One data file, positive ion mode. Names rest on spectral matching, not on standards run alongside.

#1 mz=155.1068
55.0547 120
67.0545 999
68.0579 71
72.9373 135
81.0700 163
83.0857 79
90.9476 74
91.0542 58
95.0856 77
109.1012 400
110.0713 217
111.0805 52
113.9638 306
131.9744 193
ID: C9H15O2+; most likely C9H14O2 as [M+H]+. No structure assigned. (p = 0.90). Elutes at 2.6 min.
Peak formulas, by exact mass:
  55.0547 = C4H7+ loss of C5H8O2
  67.0545 = C5H7+ loss of C4H8O2
  81.0700 = C6H9+ loss of C3H6O2
  83.0857 = C6H11+ loss of C3H4O2
  91.0542 = C7H7+ loss of C2H8O2
  95.0856 = C7H11+ loss of C2H4O2
  109.1012 = C8H13+ loss of CH2O2
  111.0805 = C7H11O+ loss of C2H4O

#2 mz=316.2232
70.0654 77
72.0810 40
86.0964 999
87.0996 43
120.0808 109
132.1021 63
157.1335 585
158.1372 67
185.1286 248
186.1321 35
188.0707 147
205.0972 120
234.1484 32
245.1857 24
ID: C15H30N3O4+; most likely C15H29N3O4 as [M+H]+. No structure assigned. (p = 0.97). Elutes at 2.4 min.
Peak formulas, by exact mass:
  70.0654 = C4H8N+
  72.0810 = C4H10N+
  86.0964 = C5H12N+
  120.0808 = C8H10N+ loss of C7H20N2O4
  132.1021 = C6H14NO2+ loss of C9H16N2O2
  157.1335 = C8H17N2O+ loss of C7H13NO3
  185.1286 = C9H17N2O2+ loss of C6H13NO2
Candidates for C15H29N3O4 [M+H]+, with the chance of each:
  Ala-Ile-Ile, CCC(C)C(NC(=O)C(NC(=O)C(C)N)C(C)CC)C(=O)O 0.08
  Ala-Ile-Leu, CCC(C)C(NC(=O)C(C)N)C(=O)NC(CC(C)C)C(=O)O 0.06
  Ala-Leu-Ile, CCC(C)C(NC(=O)C(CC(C)C)NC(=O)C(C)N)C(=O)O 0.05
  Ala-Leu-Leu, CC(C)CC(NC(=O)C(CC(C)C)NC(=O)C(C)N)C(=O)O 0.03
  not listed 0.78

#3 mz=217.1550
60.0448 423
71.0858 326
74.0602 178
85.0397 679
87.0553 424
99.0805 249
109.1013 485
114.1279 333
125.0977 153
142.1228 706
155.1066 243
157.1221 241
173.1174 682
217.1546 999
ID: Tentative composition C10H21N2O3+. (p = 0.50). Elutes at 2.6 min.
Peak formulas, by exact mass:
  60.0448 = C2H6NO+ loss of C8H15NO2
  71.0858 = C5H11+ loss of C5H10N2O3
  74.0602 = C3H8NO+ loss of C7H13NO2
  85.0397 = C3H5N2O+ loss of C7H16O2
  87.0553 = C3H7N2O+ loss of C7H14O2
  99.0805 = C6H11O+ loss of C4H10N2O2
  109.1013 = C8H13+ loss of C2H8N2O3
  114.1279 = C7H16N+ loss of C3H5NO3
  142.1228 = C8H16NO+ loss of C2H5NO2
  155.1066 = C9H15O2+ loss of CH6N2O
  157.1221 = C9H17O2+ loss of CH4N2O
  173.1174 = C9H17O3+ loss of CH4N2
  217.1546 = C10H21N2O3+ precursor

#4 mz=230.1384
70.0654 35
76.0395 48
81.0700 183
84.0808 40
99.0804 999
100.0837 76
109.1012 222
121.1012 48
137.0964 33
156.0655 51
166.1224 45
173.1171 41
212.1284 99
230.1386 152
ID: Ion formula C11H20NO4+; adduct and structure open. Class: Carboxylic acids and derivatives. (p = 1.00). Elutes at 2.3 min.
Peak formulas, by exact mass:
  76.0395 = C2H6NO2+ loss of C9H14O2
  81.0700 = C6H9+ loss of C5H11NO4
  84.0808 = C5H10N+ loss of C6H10O4
  99.0804 = C6H11O+ loss of C5H9NO3
  109.1012 = C8H13+ loss of C3H7NO4
  156.0655 = C7H10NO3+ loss of C4H10O
  166.1224 = C10H16NO+ loss of CH2O2 + H2O
  173.1171 = C9H17O3+ loss of C2H3NO
  212.1284 = C11H18NO3+ loss of H2O
  230.1386 = C11H20NO4+ precursor

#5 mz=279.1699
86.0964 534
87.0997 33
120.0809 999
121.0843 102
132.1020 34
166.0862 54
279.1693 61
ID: H-Phe-Leu-OH, C15H22N2O3, [M+H]+, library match (level 2). SMILES CC(C)CC(NC(=O)C(N)Cc1ccccc1)C(=O)O Ambiguous: Phenylalanylisoleucine (CCC(C)C(NC(=O)C(N)Cc1ccccc1)C(=O)O) fits too. Class: Organic acids and derivatives > Carboxylic acids and derivatives. Elutes at 2.3 min.
Peak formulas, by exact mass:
  86.0964 = C5H12N+ loss of C10H11NO3
  120.0809 = C8H10N+ loss of C7H13NO3
  132.1020 = C6H14NO2+ loss of C9H9NO
  279.1693 = C15H23N2O3+ precursor

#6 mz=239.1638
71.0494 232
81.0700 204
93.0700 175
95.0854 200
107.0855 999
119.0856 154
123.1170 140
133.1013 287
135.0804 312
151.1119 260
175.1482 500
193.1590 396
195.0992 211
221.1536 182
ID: Ion formula C14H23O3+; adduct and structure open. (p = 1.00). Elutes at 2.4 min.
Peak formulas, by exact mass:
  71.0494 = C4H7O+ loss of C10H16O2
  81.0700 = C6H9+ loss of C8H14O3
  93.0700 = C7H9+ loss of C7H14O3
  95.0854 = C7H11+ loss of C7H12O3
  107.0855 = C8H11+ loss of C6H12O3
  119.0856 = C9H11+ loss of C5H12O3
  123.1170 = C9H15+ loss of C5H8O3
  133.1013 = C10H13+ loss of C4H10O3
  135.0804 = C9H11O+ loss of C5H12O2
  151.1119 = C10H15O+ loss of C4H8O2
  175.1482 = C13H19+ loss of CH2O2 + H2O
  193.1590 = C13H21O+ loss of CH2O2
  221.1536 = C14H21O2+ loss of H2O

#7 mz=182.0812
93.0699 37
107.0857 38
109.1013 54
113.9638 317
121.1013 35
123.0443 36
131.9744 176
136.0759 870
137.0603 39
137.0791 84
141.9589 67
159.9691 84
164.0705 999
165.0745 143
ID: C9H12NO3+; most likely C9H11NO3 as [M+H]+. No structure assigned. (p = 0.90). Elutes at 2.4 min.
Peak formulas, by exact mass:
  136.0759 = C8H10NO+ loss of CH2O2
  164.0705 = C9H10NO2+ loss of H2O

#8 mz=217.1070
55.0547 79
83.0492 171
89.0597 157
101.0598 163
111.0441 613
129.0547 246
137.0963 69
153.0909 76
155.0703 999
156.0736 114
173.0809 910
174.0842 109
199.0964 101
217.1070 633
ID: Ion formula C10H17O5+; adduct and structure open. (p = 0.99). Elutes at 2.4 min.
Peak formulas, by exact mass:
  55.0547 = C4H7+ loss of C6H10O5
  83.0492 = C5H7O+ loss of C5H10O4
  89.0597 = C4H9O2+ loss of C6H8O3
  101.0598 = C5H9O2+ loss of C5H8O3
  111.0441 = C6H7O2+ loss of C4H10O3
  129.0547 = C6H9O3+ loss of C4H8O2
  137.0963 = C9H13O+ loss of CH4O4
  153.0909 = C9H13O2+ loss of CH2O2 + H2O
  155.0703 = C8H11O3+ loss of C2H6O2
  173.0809 = C8H13O4+ loss of C2H4O
  199.0964 = C10H15O4+ loss of H2O
  217.1070 = C10H17O5+ precursor

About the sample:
Species: Mus musculus
Instrument: Q-Exactive
Preparation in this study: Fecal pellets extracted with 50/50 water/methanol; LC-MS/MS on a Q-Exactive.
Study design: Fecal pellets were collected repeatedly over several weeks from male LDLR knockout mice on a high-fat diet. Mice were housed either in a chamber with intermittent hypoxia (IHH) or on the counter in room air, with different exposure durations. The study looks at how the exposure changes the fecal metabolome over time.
Cage: 11
Genotype: LDLR knockout
Time: collection 3
Dose: 4 weeks
Medium: high-fat diet
Material: feces
Setting: On counter
Extract: 50/50 water/methanol
Treatment: room air control
Latitude and longitude as deposited: 32.84 N, 117.26 W
Study: Mouse Fecal Metabolites
